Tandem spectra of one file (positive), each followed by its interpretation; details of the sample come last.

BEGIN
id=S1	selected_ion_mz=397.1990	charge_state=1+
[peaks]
	397.2013,10000 [C24H29O5+ (precursor)]
	119.0846,5610 [C9H11+]
	133.0626,832
	263.1249,553 [C15H19O4+]
	171.1190,381
	135.0796,380 [C9H11O+]
	199.1037,211
	217.1218,201
END
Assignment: Composition C24H29O5+; not identified further. Estimated probability 0.96. Elutes at 48 s.
Ranked candidates for C24H30O6 [M+H-H2O]+: Dimethyldibenzylidene sorbitol, Cc1ccc(C2OC3COC(c4ccc(C)c(C)c4)OC3C(C(O)CO)O2)cc1C 0.21 | Cc1ccc(C)c(C2OC3COC(c4cc(C)ccc4C)OC3C(C(O)CO)O2)c1 0.07 | something else 0.72

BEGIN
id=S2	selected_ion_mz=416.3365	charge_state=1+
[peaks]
	416.3369,10000 [C23H46NO5+ (precursor)]
	119.0842,1461 [C9H11+]
	120.0877,859
	85.0280,506 [C4H5O2+]
	399.2035,443
	399.2489,224
	339.2531,179 [C20H35O4+ (C3H11NO lost)]
	265.1321,173
	343.1295,165
	135.0806,140 [C9H11O+]
	136.0822,127
	144.0992,106
	145.0475,96
	133.0622,88
	281.1376,83
	357.2612,78 [C20H37O5+ (C3H9N lost)]
	282.1407,75
	349.2705,62 [C22H37O3+ (CH9NO2 lost)]
	237.2231,60
	399.3367,55
	398.2157,51
END
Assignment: Composition C23H46NO5+; not identified further. Estimated probability 0.93. Elutes at 67 s.

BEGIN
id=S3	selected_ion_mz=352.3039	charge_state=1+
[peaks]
	335.2775,10000 [C18H39O5+ (NH3 lost)]
	352.3028,4194 [C18H42NO5+ (precursor)]
	74.0967,3208
	195.1205,3145 [C8H19O5+]
	133.0849,1321
	334.2765,878
	89.0611,729
	229.2192,569
	279.0950,538
	177.1097,528
	320.2238,523
	151.0924,462
END
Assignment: Composition C18H42NO5+; not identified further. Estimated probability 0.97. Elutes at 73 s.

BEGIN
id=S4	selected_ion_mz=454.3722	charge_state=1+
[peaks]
	454.3712,10000 [C23H52NO7+ (precursor)]
	437.3455,4669 [C23H49O7+ (NH3 lost)]
	283.1734,3835 [C12H27O7+]
	313.2721,1422
	413.2685,1204
	133.0866,882 [C6H13O3+]
	89.0589,754 [C4H9O2+]
	339.2891,667 [C21H39O3+]
	177.1107,534 [C8H17O4+]
	221.1341,419
	350.1981,282
	265.2440,229
	303.1635,210
	243.2340,188
	88.1132,182
	71.0885,178
	287.2550,171
	195.1258,169
	109.1007,168
	413.1394,164
	395.1065,160
END
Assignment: C23H52NO7+; most likely C23H48O7 as [M+NH4]+. No structure assigned. Class: Organooxygen compounds. Estimated probability 0.95. Elutes at 86 s.
Ranked candidates for C23H48O7 [M+NH4]+: CCCCCCCCCCCOCCOCCOCCOCCOCCOCCO 0.39 | CCCCCCCCCC(C)OCCOCCOCCOCCOCCOCCO (in silico) 0.03 | something else 0.58

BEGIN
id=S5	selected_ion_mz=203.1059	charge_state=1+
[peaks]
	142.0766,10000 [C11H10+•]
	157.0996,7939 [C12H13+ (CH2O2 lost)]
	141.0687,6079 [C11H9+ (C2H6O2 lost)]
	115.0528,1260 [C9H7+ (C4H8O2 lost)]
	82.9970,1235
	143.0535,953
	119.0869,690
	101.0063,578
	155.0873,573
	129.0686,522 [C10H9+ (C3H6O2 lost)]
	128.0613,520
	133.0987,516
	102.0920,481
	105.0685,442 [C8H9+ (C5H6O2 lost)]
	185.1293,352
END
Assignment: Composition C13H15O2+; not identified further. Estimated probability 0.99. Elutes at 94 s.

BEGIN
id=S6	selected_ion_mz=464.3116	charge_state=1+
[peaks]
	464.3128,10000 [C23H47NO6P+ (precursor)]
	292.2997,6318 [C20H38N+]
	310.3106,4705 [C20H40NO+]
	446.3029,4182 [C23H45NO5P+ (H2O lost)]
	390.2769,1318 [C20H41NO4P+ (C3H6O2 lost)]
	173.0196,252
	155.0086,242
END
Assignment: Composition C23H47NO6P+; not identified further. Class: Glycerophospholipids. Estimated probability 1.00. Elutes at 129 s.

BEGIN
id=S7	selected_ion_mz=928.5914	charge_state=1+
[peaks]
	651.5350,10000
	928.5919,3247 [C49H87NO13P+ (precursor)]
	911.5615,2148 [C49H84O13P+ (NH3 lost)]
END
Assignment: Composition C49H87NO13P+; not identified further. Class: Glycerophospholipids. Estimated probability 1.00. Elutes at 349 s.

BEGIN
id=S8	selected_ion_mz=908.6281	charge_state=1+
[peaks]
	908.6310,10000 [C47H90NO15+ (precursor)]
	631.5668,7432
	549.4882,6401 [C35H65O4+]
	567.4991,5381 [C35H67O5+]
	313.2741,5112 [C19H37O3+]
	311.2588,3113
	891.6069,3093 [C47H87O15+ (NH3 lost)]
	891.6434,1987
	848.4664,1126
	828.7014,985
	791.6752,972
	793.6779,911
	807.5694,765
	791.6351,695
	890.6373,681
	811.6813,650
	810.6647,632
	808.5984,595
	729.5284,556
	699.5348,503 [C40H75O9+]
	184.0730,490
	629.5498,477
	629.6079,461
	655.5806,422 [C40H79O6+]
	729.5536,377 [C41H77O10+]
	624.5033,333 [C33H70NO9+]
	648.6313,323
	605.5616,312
END
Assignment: Precursor ion composition C47H90NO15+; no structure assigned. Elutes at 382 s.

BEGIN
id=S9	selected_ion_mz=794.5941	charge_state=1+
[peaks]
	609.5623,10000
	607.5558,6738
	653.5400,6546
	605.5504,4722 [C39H73O4+]
	608.5604,3382 [C38H74NO4+]
	606.5541,1404
	776.6050,1399
	184.0734,1058 [C5H15NO4P+]
	651.5307,1051 [C36H76O7P+]
	652.5327,677
	614.5522,546
	780.5483,506
	758.5671,468 [C42H81NO8P+ (2 H2O lost)]
	777.5575,368
	596.5353,360
END
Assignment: Formula only (level 4): ion C42H85NO10P+; adduct uncertain. Elutes at 386 s.

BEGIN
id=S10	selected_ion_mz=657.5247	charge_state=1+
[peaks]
	527.4579,10000
	639.5080,4272 [C37H71N2O4S+ (H2O lost)]
	657.5218,3040 [C37H73N2O5S+ (precursor)]
	450.4285,1379 [C29H56NO2+]
	149.0729,352
END
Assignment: C37H73N2O5S+; most likely C37H72N2O5S as [M+H]+. No structure assigned. Estimated probability 0.96. Elutes at 433 s.
Ranked candidates for C37H72N2O5S [M+H]+: CCCCCCCCCCCCCCCCCCCCCCCCCC(=O)SCCNC(=O)CCNC(=O)C(O)C(C)(C)CO (in silico) 0.12 | something else 0.88

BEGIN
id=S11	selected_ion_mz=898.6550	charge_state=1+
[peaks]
	898.6564,10000 [C50H93NO10P+ (precursor)]
	840.6467,7690
	713.6412,5542 [C47H85O4+]
	184.0721,622
	601.5219,272
END
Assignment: PS 44:3, C50H92NO10P, [M+H]+; phosphatidylserine by its class-specific fragments. Elutes at 462 s.

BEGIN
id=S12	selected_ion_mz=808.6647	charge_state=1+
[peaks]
	808.6665,10000 [C48H90NO8+ (precursor)]
	628.6026,2703 [C42H78NO2+]
	264.2675,1050 [C18H34N+]
	646.6118,907 [C42H80NO3+]
	630.6169,472 [C42H80NO2+]
	616.5974,424 [C41H78NO2+]
	790.6579,161 [C48H88NO7+ (H2O lost)]
	252.2672,140 [C17H34N+]
	282.2798,109 [C18H36NO+]
END
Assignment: Level 3: HexCer 18:1;O2/24:2 | C48H89NO8 | [M+H]+. Elutes at 468 s.

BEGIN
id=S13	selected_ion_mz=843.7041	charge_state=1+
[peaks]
	808.6688,10000 [C48H90NO8+ (H2O + NH3 lost)]
	826.6762,7373 [C48H92NO9+ (NH3 lost)]
	646.6147,2993
	628.6022,1980
	264.2685,558 [C18H34N+]
	616.6034,388
	664.6334,321
END
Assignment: Lipid HexCer 42:2;O3 (C48H91NO9, [M+NH4]+); chains and positions are not fixed. Estimated probability 0.97. Elutes at 469 s.

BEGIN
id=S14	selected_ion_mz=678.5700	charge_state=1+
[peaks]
	678.5632,10000 [C41H76NO6+ (precursor)]
	407.3167,3047 [C25H43O4+]
	573.4888,2842
	381.3000,2004 [C23H41O4+]
	660.6347,490
	379.2758,234
	601.5197,230 [C39H69O4+ (C2H7NO2 lost)]
	661.5353,197 [C41H73O6+ (NH3 lost)]
	263.2345,159 [C18H31O+]
	379.2959,158
	643.5316,143 [C41H71O5+ (H2O + NH3 lost)]
	642.6038,125
	661.5613,102
	245.2247,98
	661.5135,98
END
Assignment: Composition C41H76NO6+; not identified further. Class: Glycerolipids. Estimated probability 0.99. Elutes at 490 s.

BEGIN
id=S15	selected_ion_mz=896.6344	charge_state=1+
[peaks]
	711.6254,10000 [C47H83O4+]
	478.3648,2036
	809.6171,2032 [C50H83NO7+•]
	689.6451,1393
	184.0726,1368
	207.9977,1182
	676.6671,1155
	838.6997,908
	836.6239,862
	838.6549,827
	866.6523,786
	658.6525,637
	185.0782,562
	893.8480,501
	820.7045,480
	879.7134,460
	861.7296,437
	838.6088,422
	836.6740,359
	59.0646,331
	676.6414,315
END
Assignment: [M+H]+ of PS 44:4, C50H90NO10P (rule-based lipid annotation). Sum composition; the individual chains are not resolved. Elutes at 492 s.

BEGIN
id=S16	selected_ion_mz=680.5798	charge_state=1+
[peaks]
	680.5829,10000 [C41H78NO6+ (precursor)]
	575.5042,4453
	407.3157,4377 [C25H43O4+]
	383.3151,3042 [C23H43O4+]
	663.4536,1088
	607.3933,356
	409.3334,289
	263.2361,279 [C18H31O+]
	381.3018,234
	551.3311,229
	495.2614,198
END
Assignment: Composition C41H78NO6+; not identified further. Estimated probability 1.00. Elutes at 513 s.

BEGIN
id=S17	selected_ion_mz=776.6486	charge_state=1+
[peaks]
	776.6479,10000 [C44H91NO7P+ (precursor)]
	184.0727,1400 [C5H15NO4P+]
	661.6169,428
	385.2744,367
	392.2913,206
	635.6036,154
	591.5281,140
	635.5827,119
	635.6713,113 [C43H87O2+]
	579.5306,78 [C37H71O4+]
	603.5501,60
	577.5243,59
END
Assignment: Level 3: PC O-36:0 | C44H90NO7P | [M+H]+. Elutes at 514 s.

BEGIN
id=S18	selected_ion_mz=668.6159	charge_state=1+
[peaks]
	633.5812,10000 [C41H77O4+ (H2O + NH3 lost)]
	668.6188,5049 [C41H82NO5+ (precursor)]
	339.2912,2435 [C24H37N+•]
	369.3332,2051 [C23H45O3+]
	651.5887,880 [C41H79O5+ (NH3 lost)]
	397.3659,814 [C25H49O3+]
	311.2546,706 [C19H35O3+]
	367.3194,339
END
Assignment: Composition C41H82NO5+; not identified further. Class: Glycerolipids. Estimated probability 1.00. Elutes at 538 s.

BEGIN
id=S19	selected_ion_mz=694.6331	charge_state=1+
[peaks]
	659.5950,10000 [C43H79O4+ (H2O + NH3 lost)]
	694.6329,6523 [C43H84NO5+ (precursor)]
	395.3519,4009 [C25H47O3+]
	339.2905,3357
	579.5343,1278 [C37H71O4+]
	677.6225,920
	423.3758,542
	311.2570,397
	341.3047,368
END
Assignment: Composition C43H84NO5+; not identified further. Class: Glycerolipids. Estimated probability 1.00. Elutes at 538 s.

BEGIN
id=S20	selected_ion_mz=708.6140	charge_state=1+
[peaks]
	708.6160,10000 [C43H82NO6+ (precursor)]
	603.5326,3391 [C39H71O4+]
	409.3303,3188 [C25H45O4+]
	407.3133,1622 [C25H43O4+]
	411.3473,1597 [C25H47O4+]
	575.5039,925
	435.3472,880 [C27H47O4+]
	691.5889,153 [C43H79O6+ (NH3 lost)]
	263.2335,150
END
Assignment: Composition C43H82NO6+; not identified further. Class: Glycerolipids. Estimated probability 0.98. Elutes at 539 s.

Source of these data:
Organism: Mus musculus
Time: 24 weeks of age
Material: sciatic nerve
Treatment: high-fat diet, diet reversed to control
Strain: C57BL/6
Project: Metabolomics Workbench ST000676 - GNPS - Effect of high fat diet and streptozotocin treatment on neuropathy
